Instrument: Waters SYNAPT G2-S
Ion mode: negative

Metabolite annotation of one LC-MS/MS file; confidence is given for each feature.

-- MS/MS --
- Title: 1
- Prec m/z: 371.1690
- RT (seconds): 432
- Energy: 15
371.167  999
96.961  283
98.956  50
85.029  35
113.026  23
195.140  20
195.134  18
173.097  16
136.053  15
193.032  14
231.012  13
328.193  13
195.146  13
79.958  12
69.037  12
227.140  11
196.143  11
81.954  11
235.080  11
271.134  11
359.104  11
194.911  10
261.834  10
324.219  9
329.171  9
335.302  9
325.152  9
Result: No confident match or formula.

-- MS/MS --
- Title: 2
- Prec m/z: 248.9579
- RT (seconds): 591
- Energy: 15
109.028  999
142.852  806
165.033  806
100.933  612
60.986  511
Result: No confident match or formula.

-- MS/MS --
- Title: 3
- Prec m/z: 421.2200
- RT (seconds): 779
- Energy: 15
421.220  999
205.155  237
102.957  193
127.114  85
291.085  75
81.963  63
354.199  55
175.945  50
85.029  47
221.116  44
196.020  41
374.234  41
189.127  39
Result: Not annotated.

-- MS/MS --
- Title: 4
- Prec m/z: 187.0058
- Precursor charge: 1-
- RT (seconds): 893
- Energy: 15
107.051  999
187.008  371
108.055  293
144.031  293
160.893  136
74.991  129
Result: Ion C7H7O4S-, likely [M-H]- of C7H8O4S; structure open. (p = 0.97).
Possible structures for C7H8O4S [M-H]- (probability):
  (3-methylphenyl) hydrogen sulfate, Cc1cccc(OS(=O)(=O)O)c1 (4%)
  p-Cresol sulfate, Cc1ccc(OS(=O)(=O)O)cc1 (4%)
  o-cresol sulfate, Cc1ccccc1OS(=O)(=O)O (4%)
  something else (88%)
Annotated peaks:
  m/z 187.008 C7H7O4S- precursor
  m/z 107.051 C7H7O- loss of SO3
  m/z 74.991 C2H3OS-
